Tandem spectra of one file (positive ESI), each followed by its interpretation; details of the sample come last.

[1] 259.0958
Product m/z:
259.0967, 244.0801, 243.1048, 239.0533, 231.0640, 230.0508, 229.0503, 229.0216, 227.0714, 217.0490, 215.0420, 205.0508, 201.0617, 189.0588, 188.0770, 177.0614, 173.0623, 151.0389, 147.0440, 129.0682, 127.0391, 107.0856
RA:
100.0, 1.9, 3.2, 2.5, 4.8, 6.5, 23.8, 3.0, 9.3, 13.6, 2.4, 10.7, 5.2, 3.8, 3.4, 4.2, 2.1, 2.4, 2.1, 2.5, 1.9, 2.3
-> Composition C15H15O4+; not identified further. RT 2.6 min.
Candidates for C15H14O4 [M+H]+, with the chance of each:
- 5-Methoxyseselin, COc1cc2c(c3oc(=O)ccc13)C=CC(C)(C)O2: 0.07
- 4-methoxy-8,8-dimethylpyrano[2,3-f]chromen-2-one, COc1cc(=O)oc2c3c(ccc12)OC(C)(C)C=C3: 0.05
- other: 0.88
Peaks:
- m/z 107.0856 C8H11+ loss of C7H4O4
- m/z 127.0391 C6H7O3+ loss of C9H8O
- m/z 147.0440 C9H7O2+ loss of C6H8O2
- m/z 151.0389 C8H7O3+ loss of C7H8O
- m/z 205.0508 C11H9O4+ loss of C4H6
- m/z 217.0490 C12H9O4+ loss of C3H6
- m/z 227.0714 C14H11O3+ loss of CH4O
- m/z 229.0503 C13H9O4+ loss of C2H6
- m/z 231.0640 C13H11O4+ loss of C2H4
- m/z 259.0967 C15H15O4+ (precursor)

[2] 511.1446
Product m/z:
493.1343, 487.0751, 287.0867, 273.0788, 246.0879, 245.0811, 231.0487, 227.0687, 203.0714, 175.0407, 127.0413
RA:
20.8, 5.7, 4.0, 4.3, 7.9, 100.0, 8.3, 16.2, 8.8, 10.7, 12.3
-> Composition C23H27O13+; not identified further. RT 2.9 min.
Peaks:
- m/z 175.0407 C10H7O3+
- m/z 203.0714 C12H11O3+
- m/z 227.0687 C14H11O3+
- m/z 231.0487 C9H11O7+
- m/z 245.0811 C14H13O4+
- m/z 493.1343 C23H25O12+ loss of H2O

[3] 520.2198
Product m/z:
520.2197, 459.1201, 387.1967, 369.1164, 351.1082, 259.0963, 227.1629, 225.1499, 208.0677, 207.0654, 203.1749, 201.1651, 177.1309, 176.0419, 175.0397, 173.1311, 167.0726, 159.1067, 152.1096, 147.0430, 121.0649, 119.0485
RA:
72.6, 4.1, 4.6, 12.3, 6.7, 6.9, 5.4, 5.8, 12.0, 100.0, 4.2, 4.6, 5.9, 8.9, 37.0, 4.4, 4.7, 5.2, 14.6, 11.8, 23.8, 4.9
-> Composition C26H34NO10+; not identified further. RT 2.3 min.
Peaks:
- m/z 119.0485 C8H7O+
- m/z 121.0649 C8H9O+
- m/z 147.0430 C9H7O2+
- m/z 173.1311 C13H17+
- m/z 175.0397 C10H7O3+
- m/z 201.1651 C15H21+
- m/z 207.0654 C11H11O4+
- m/z 225.1499 C13H21O3+
- m/z 227.1629 C13H23O3+
- m/z 259.0963 C15H15O4+
- m/z 351.1082 C17H19O8+ loss of C9H15NO2
- m/z 369.1164 C17H21O9+ loss of C9H13NO
- m/z 520.2197 C26H34NO10+ (precursor)

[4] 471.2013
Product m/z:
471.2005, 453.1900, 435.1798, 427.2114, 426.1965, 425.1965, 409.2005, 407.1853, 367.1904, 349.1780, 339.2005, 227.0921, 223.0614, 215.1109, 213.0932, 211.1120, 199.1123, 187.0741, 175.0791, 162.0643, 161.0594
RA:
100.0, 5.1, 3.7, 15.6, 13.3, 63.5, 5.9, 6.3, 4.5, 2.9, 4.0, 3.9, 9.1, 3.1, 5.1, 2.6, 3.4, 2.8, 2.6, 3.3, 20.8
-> [M+H]+ of C26H30O8: Limonin, CC1(C)OC2CC(=O)OCC23C1CC(=O)C1(C)C3CCC2(C)C(c3ccoc3)OC(=O)C3OC321, or an isomer much like it. RT 2.6 min.
Candidates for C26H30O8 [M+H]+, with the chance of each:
- Limonin, CC1(C)OC2CC(=O)OCC23C1CC(=O)C1(C)C3CCC2(C)C(c3ccoc3)OC(=O)C3OC321: 0.40
- other: 0.60
Peaks:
- m/z 161.0594 C10H9O2+
- m/z 187.0741 C12H11O2+
- m/z 199.1123 C14H15O+
- m/z 211.1120 C15H15O+
- m/z 213.0932 C14H13O2+
- m/z 223.0614 C11H11O5+
- m/z 227.0921 C11H15O5+
- m/z 349.1780 C23H25O3+ loss of C3H6O5
- m/z 367.1904 C23H27O4+ loss of C3H4O4
- m/z 407.1853 C25H27O5+ loss of CH2O2 + H2O
- m/z 409.2005 C25H29O5+ loss of CH2O3
- m/z 425.1965 C25H29O6+ loss of CH2O2
- m/z 427.2114 C25H31O6+ loss of CO2
- m/z 435.1798 C26H27O6+ loss of 2 H2O
- m/z 453.1900 C26H29O7+ loss of H2O
- m/z 471.2005 C26H31O8+ (precursor)

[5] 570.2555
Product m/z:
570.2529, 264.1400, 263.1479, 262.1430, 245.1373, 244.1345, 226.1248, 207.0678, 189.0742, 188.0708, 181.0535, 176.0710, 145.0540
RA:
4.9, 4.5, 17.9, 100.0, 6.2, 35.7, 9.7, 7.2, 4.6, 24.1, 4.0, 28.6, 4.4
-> Likely formula C27H39NO12 ([M+H]+, ion C27H40NO12+). RT 3.4 min.
Peaks:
- m/z 176.0710 C10H10NO2+
- m/z 188.0708 C11H10NO2+
- m/z 226.1248 C15H16NO+
- m/z 244.1345 C15H18NO2+
- m/z 262.1430 C15H20NO3+
- m/z 264.1400 C18H18NO+
- m/z 570.2529 C27H40NO12+ (precursor)

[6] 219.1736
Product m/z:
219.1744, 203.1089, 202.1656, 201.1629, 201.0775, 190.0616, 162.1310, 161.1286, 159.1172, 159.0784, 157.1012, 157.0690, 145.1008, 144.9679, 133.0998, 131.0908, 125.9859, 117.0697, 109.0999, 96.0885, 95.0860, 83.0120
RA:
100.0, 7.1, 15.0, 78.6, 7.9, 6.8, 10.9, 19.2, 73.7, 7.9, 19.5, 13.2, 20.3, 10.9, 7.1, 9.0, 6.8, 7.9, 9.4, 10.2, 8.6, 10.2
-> Composition C15H23O+; not identified further. RT 1.9 min.
Candidates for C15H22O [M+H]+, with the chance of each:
- Cedrenone, CC1=CC(=O)C23CC1C(C)(C)C2CCC3C: 0.17
- C=C(C)C1CCC23CC1C=C(C)CCC2O3: 0.05
- other: 0.78
Peaks:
- m/z 95.0860 C7H11+ loss of C8H12O
- m/z 109.0999 C8H13+ loss of C7H10O
- m/z 117.0697 C9H9+ loss of C6H14O
- m/z 145.1008 C11H13+ loss of C4H10O
- m/z 157.1012 C12H13+ loss of C3H10O
- m/z 159.1172 C12H15+ loss of C3H8O
- m/z 201.1629 C15H21+ loss of H2O
- m/z 219.1744 C15H23O+ (precursor)

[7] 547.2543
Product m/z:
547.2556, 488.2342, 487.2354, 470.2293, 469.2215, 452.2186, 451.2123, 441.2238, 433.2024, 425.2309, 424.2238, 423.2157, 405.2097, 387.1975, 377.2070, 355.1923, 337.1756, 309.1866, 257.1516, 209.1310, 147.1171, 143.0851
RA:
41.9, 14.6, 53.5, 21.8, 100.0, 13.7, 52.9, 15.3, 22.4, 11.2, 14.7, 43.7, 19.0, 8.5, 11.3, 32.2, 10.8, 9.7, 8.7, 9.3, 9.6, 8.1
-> Composition C29H39O10+; not identified further. RT 3.7 min.
Peaks:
- m/z 143.0851 C11H11+
- m/z 147.1171 C11H15+
- m/z 209.1310 C16H17+
- m/z 257.1516 C17H21O2+
- m/z 309.1866 C21H25O2+
- m/z 355.1923 C22H27O4+ loss of C7H12O6
- m/z 387.1975 C26H27O3+ loss of C3H12O7
- m/z 423.2157 C26H31O5+ loss of C3H8O5
- m/z 425.2309 C26H33O5+ loss of C3H6O5
- m/z 433.2024 C27H29O5+ loss of C2H10O5
- m/z 441.2238 C26H33O6+ loss of C3H6O4
- m/z 451.2123 C27H31O6+ loss of C2H8O4
- m/z 469.2215 C27H33O7+ loss of C2H6O3
- m/z 487.2354 C27H35O8+ loss of C2H4O2
- m/z 547.2556 C29H39O10+ (precursor)

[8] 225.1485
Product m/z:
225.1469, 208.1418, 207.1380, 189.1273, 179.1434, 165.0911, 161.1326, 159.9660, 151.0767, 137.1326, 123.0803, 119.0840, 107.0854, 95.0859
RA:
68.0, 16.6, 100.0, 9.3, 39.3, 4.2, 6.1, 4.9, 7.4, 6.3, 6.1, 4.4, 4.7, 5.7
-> Composition C13H21O3+; not identified further. RT 2.2 min.
Peaks:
- m/z 95.0859 C7H11+ loss of C6H10O3
- m/z 107.0854 C8H11+ loss of C5H10O3
- m/z 123.0803 C8H11O+ loss of C5H10O2
- m/z 137.1326 C10H17+ loss of C3H4O3
- m/z 151.0767 C9H11O2+ loss of C4H10O
- m/z 161.1326 C12H17+ loss of CH2O2 + H2O
- m/z 165.0911 C10H13O2+ loss of C3H8O
- m/z 179.1434 C12H19O+ loss of CH2O2
- m/z 189.1273 C13H17O+ loss of 2 H2O
- m/z 207.1380 C13H19O2+ loss of H2O
- m/z 225.1469 C13H21O3+ (precursor)

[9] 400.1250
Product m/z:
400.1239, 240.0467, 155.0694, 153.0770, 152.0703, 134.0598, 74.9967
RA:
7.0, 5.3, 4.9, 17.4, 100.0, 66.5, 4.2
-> Likely formula C17H21NO10 ([M+H]+, ion C17H22NO10+). RT 2.9 min.
Candidates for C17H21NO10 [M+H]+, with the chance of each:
- CNc1ccccc1C(=O)OC1OC(COC(=O)CC(=O)O)C(O)C(O)C1O (in silico): 0.14
- other: 0.86
Peaks:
- m/z 134.0598 C8H8NO+
- m/z 152.0703 C8H10NO2+
- m/z 153.0770 C5H13O5+
- m/z 155.0694 C8H11O3+
- m/z 400.1239 C17H22NO10+ (precursor)

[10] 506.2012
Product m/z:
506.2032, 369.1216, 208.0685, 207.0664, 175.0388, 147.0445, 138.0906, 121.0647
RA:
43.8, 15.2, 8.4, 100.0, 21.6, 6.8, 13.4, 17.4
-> Likely formula C25H31NO10 ([M+H]+, ion C25H32NO10+). RT 2.2 min.
Candidates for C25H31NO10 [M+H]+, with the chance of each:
- COc1cc(C=CC(=O)OCC2OC(Oc3ccc(CCN)cc3)C(O)C(O)C2O)cc(OC)c1O (in silico): 0.19
- other: 0.81
Peaks:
- m/z 121.0647 C8H9O+
- m/z 138.0906 C8H12NO+
- m/z 147.0445 C9H7O2+
- m/z 175.0388 C10H7O3+
- m/z 207.0664 C11H11O4+
- m/z 506.2032 C25H32NO10+ (precursor)

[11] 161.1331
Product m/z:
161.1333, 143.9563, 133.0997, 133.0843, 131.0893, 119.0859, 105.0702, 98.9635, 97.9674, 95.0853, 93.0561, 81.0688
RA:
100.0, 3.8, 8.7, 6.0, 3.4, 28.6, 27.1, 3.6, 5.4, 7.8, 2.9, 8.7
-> Composition C12H17+; not identified further. RT 1.8 min.
Candidates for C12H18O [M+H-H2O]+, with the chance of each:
- 1-ethenyl-2-methyl-5-prop-1-en-2-ylcyclohex-2-en-1-ol, C=CC1(O)CC(C(=C)C)CC=C1C: 0.07
- CC1(C)C2CC=C(C3(O)CC3)C1C2: 0.07
- 3-(6,6-dimethyl-2-bicyclo[3.1.1]hept-2-enyl)prop-2-en-1-ol, CC1(C)C2CC=C(C=CCO)C1C2: 0.04
- 4,7-dimethyl-2,3,4,4a,5,6-hexahydronaphthalen-2-ol, CC1=CC2=CC(O)CC(C)C2CC1: 0.03
- other: 0.79
Peaks:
- m/z 81.0688 C6H9+ loss of C6H8
- m/z 95.0853 C7H11+ loss of C5H6
- m/z 105.0702 C8H9+ loss of C4H8
- m/z 119.0859 C9H11+ loss of C3H6
- m/z 161.1333 C12H17+ (precursor)

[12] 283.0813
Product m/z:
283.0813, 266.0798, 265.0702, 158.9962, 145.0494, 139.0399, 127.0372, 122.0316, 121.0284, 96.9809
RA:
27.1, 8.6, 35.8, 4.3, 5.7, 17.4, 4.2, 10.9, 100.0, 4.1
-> Composition C13H15O7+; not identified further. RT 2.2 min.
Peaks:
- m/z 121.0284 C7H5O2+ loss of C6H10O5
- m/z 139.0399 C7H7O3+ loss of C6H8O4
- m/z 145.0494 C6H9O4+ loss of C7H6O3
- m/z 265.0702 C13H13O6+ loss of H2O
- m/z 283.0813 C13H15O7+ (precursor)

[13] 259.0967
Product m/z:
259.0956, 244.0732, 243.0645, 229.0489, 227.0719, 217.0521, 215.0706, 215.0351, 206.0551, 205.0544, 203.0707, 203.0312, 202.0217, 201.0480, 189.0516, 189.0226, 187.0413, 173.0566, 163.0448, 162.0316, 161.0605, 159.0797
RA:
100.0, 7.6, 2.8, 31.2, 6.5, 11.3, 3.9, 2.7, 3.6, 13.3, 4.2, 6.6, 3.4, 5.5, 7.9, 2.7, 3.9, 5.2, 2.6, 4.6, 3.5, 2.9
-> Composition C15H15O4+; not identified further. RT 3.2 min.
Peaks:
- m/z 159.0797 C11H11O+ loss of C4H4O3
- m/z 161.0605 C10H9O2+ loss of C5H6O2
- m/z 203.0707 C12H11O3+ loss of C3H4O
- m/z 215.0351 C12H7O4+ loss of C3H8
- m/z 215.0706 C13H11O3+ loss of C2H4O
- m/z 227.0719 C14H11O3+ loss of CH4O
- m/z 229.0489 C13H9O4+ loss of C2H6
- m/z 243.0645 C14H11O4+ loss of CH4
- m/z 259.0956 C15H15O4+ (precursor)

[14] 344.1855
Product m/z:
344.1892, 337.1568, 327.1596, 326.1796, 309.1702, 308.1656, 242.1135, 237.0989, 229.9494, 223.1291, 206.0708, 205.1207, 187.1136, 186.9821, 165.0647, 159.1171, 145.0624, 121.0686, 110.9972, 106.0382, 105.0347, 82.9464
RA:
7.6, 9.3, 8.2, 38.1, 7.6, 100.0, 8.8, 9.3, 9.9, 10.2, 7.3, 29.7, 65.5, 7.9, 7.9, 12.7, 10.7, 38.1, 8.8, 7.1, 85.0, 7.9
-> Composition C20H26NO4+; not identified further. RT 3.7 min.
Peaks:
- m/z 105.0347 C7H5O+
- m/z 159.1171 C12H15+ loss of C8H11NO4
- m/z 187.1136 C13H15O+ loss of C7H11NO3
- m/z 205.1207 C13H17O2+ loss of C7H9NO2
- m/z 308.1656 C20H22NO2+ loss of 2 H2O
- m/z 327.1596 C20H23O4+ loss of NH3
- m/z 344.1892 C20H26NO4+ (precursor)

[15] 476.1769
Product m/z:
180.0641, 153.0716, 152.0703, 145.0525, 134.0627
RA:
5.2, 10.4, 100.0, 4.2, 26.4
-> Composition C20H30NO12+; not identified further. RT 2.0 min.
Peaks:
- m/z 152.0703 C8H10NO2+
- m/z 180.0641 C9H10NO3+

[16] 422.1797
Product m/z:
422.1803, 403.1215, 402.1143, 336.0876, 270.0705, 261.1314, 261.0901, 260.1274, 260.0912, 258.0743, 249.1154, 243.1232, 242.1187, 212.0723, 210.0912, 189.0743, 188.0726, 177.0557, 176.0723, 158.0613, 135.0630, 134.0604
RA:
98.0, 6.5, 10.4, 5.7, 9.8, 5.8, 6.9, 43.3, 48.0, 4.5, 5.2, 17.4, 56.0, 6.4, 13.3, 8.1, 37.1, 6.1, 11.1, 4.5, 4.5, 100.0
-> Likely formula C21H27NO8 ([M+H]+, ion C21H28NO8+). RT 2.2 min.
Peaks:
- m/z 134.0604 C8H8NO+
- m/z 158.0613 C10H8NO+
- m/z 176.0723 C10H10NO2+
- m/z 177.0557 C10H9O3+
- m/z 210.0912 C14H12NO+
- m/z 212.0723 C13H10NO2+
- m/z 242.1187 C15H16NO2+ loss of C6H12O6
- m/z 260.0912 C14H14NO4+ loss of C7H14O4
- m/z 260.1274 C15H18NO3+ loss of C6H10O5
- m/z 261.0901 C18H13O2+ loss of C3H15NO6
- m/z 422.1803 C21H28NO8+ (precursor)

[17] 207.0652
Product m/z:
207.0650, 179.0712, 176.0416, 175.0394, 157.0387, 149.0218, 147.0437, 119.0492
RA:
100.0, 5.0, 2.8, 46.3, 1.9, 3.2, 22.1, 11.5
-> Composition C11H11O4+; not identified further. RT 2.8 min.
Peaks:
- m/z 119.0492 C8H7O+ loss of C3H4O3
- m/z 147.0437 C9H7O2+ loss of C2H4O2
- m/z 175.0394 C10H7O3+ loss of CH4O
- m/z 179.0712 C10H11O3+ loss of CO
- m/z 207.0650 C11H11O4+ (precursor)

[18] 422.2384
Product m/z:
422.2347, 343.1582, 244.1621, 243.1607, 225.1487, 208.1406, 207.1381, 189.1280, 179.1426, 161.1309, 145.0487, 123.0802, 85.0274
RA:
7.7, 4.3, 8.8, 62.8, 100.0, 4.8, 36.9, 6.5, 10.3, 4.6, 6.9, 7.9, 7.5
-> Likely formula C19H32O9 ([M+NH4]+, ion C19H36NO9+). RT 2.2 min.
Peaks:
- m/z 85.0274 C4H5O2+
- m/z 123.0802 C8H11O+
- m/z 145.0487 C6H9O4+
- m/z 179.1426 C12H19O+
- m/z 189.1280 C13H17O+
- m/z 207.1381 C13H19O2+
- m/z 225.1487 C13H21O3+ loss of C6H15NO6
- m/z 243.1607 C13H23O4+ loss of C6H13NO5
- m/z 422.2347 C19H36NO9+ (precursor)

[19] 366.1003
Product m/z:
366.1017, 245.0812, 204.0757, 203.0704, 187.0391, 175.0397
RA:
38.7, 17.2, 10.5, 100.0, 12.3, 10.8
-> Composition C17H20NO6S+; not identified further. Class: Coumarins and derivatives. RT 2.4 min.
Peaks:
- m/z 175.0397 C10H7O3+ loss of C7H13NO3S
- m/z 187.0391 C11H7O3+ loss of C6H13NO3S
- m/z 203.0704 C12H11O3+ loss of C5H9NO3S
- m/z 245.0812 C14H13O4+ loss of C3H7NO2S
- m/z 366.1017 C17H20NO6S+ (precursor)

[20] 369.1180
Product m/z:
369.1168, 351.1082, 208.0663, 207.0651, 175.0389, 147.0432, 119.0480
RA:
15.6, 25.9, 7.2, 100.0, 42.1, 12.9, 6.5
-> Composition C17H21O9+; not identified further. Class: Cinnamic acids and derivatives. RT 2.8 min.
Peaks:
- m/z 119.0480 C8H7O+
- m/z 147.0432 C9H7O2+
- m/z 175.0389 C10H7O3+ loss of C7H14O6
- m/z 207.0651 C11H11O4+ loss of C6H10O5
- m/z 351.1082 C17H19O8+ loss of H2O
- m/z 369.1168 C17H21O9+ (precursor)

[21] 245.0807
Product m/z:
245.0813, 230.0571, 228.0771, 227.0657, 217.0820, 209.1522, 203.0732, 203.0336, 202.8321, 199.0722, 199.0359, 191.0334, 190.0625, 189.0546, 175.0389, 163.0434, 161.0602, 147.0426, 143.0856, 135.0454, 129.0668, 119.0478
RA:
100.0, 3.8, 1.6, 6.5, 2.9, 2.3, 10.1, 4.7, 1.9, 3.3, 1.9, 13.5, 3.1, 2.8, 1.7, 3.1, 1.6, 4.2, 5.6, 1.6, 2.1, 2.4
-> Composition C14H13O4+; not identified further. RT 3.8 min.
Peaks:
- m/z 119.0478 C8H7O+ loss of C6H6O3
- m/z 135.0454 C8H7O2+ loss of C6H6O2
- m/z 143.0856 C11H11+ loss of C3H2O4
- m/z 161.0602 C10H9O2+ loss of C4H4O2
- m/z 175.0389 C10H7O3+ loss of C4H6O
- m/z 189.0546 C11H9O3+ loss of C3H4O
- m/z 191.0334 C10H7O4+ loss of C4H6
- m/z 203.0336 C11H7O4+ loss of C3H6
- m/z 245.0813 C14H13O4+ (precursor)

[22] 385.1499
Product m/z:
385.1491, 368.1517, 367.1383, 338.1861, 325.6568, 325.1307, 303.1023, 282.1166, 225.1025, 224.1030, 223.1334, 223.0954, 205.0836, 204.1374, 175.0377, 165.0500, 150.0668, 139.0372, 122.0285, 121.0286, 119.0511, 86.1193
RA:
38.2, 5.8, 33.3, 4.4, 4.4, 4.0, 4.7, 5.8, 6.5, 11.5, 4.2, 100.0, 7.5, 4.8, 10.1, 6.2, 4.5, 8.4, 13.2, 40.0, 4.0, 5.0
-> Composition C18H25O9+; not identified further. RT 2.5 min.
Peaks:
- m/z 121.0286 C7H5O2+
- m/z 175.0377 C10H7O3+
- m/z 223.0954 C12H15O4+ loss of C6H10O5
- m/z 223.1334 C13H19O3+ loss of C5H6O6
- m/z 325.1307 C16H21O7+ loss of C2H4O2
- m/z 367.1383 C18H23O8+ loss of H2O
- m/z 385.1491 C18H25O9+ (precursor)

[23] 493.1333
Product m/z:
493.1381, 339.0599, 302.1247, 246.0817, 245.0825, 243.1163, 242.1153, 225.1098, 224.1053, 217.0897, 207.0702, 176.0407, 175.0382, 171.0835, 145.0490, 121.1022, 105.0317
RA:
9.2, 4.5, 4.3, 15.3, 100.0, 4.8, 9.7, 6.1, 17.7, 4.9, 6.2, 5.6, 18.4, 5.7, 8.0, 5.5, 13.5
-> Composition C23H25O12+; not identified further. RT 3.1 min.
Peaks:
- m/z 121.1022 C9H13+
- m/z 145.0490 C6H9O4+
- m/z 175.0382 C10H7O3+
- m/z 245.0825 C14H13O4+
- m/z 493.1381 C23H25O12+ (precursor)

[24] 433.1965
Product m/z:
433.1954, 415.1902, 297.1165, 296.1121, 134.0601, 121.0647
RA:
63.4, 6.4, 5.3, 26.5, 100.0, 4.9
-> Likely formula C22H28N2O7 ([M+H]+, ion C22H29N2O7+). RT 2.6 min.
Candidates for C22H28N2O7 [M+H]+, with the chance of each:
- CNc1ccccc1C(=O)OCC1OC(Oc2ccc(CCN)cc2)C(O)C(O)C1O (in silico): 0.19
- other: 0.81
Peaks:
- m/z 121.0647 C8H9O+
- m/z 134.0601 C8H8NO+
- m/z 296.1121 C14H18NO6+ loss of C8H11NO
- m/z 415.1902 C22H27N2O6+ loss of H2O
- m/z 433.1954 C22H29N2O7+ (precursor)

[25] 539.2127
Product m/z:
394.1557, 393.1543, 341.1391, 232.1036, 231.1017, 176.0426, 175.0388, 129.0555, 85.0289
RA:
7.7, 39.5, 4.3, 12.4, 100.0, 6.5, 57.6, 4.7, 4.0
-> Likely formula C26H34O12 ([M+H]+, ion C26H35O12+). RT 2.8 min.
Candidates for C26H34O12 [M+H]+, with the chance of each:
- CC(C)=CCc1c(OC2OC(COC3OC(C)C(O)C(O)C3O)C(O)C(O)C2O)ccc2ccc(=O)oc12 (in silico): 0.18
- other: 0.82
Peaks:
- m/z 85.0289 C4H5O2+
- m/z 129.0555 C6H9O3+
- m/z 175.0388 C10H7O3+
- m/z 231.1017 C14H15O3+
- m/z 341.1391 C20H21O5+ loss of C6H14O7
- m/z 393.1543 C20H25O8+ loss of C6H10O4

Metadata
Species: Citrus sinensis
Acquired on: maXis 4G
Preparation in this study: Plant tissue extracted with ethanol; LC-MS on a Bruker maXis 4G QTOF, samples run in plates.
Sample metadata: health: Survivor; genotype: rootstock: Swingle; material: Roots; hlb disease rating: 1; strain: Hamlin
Project: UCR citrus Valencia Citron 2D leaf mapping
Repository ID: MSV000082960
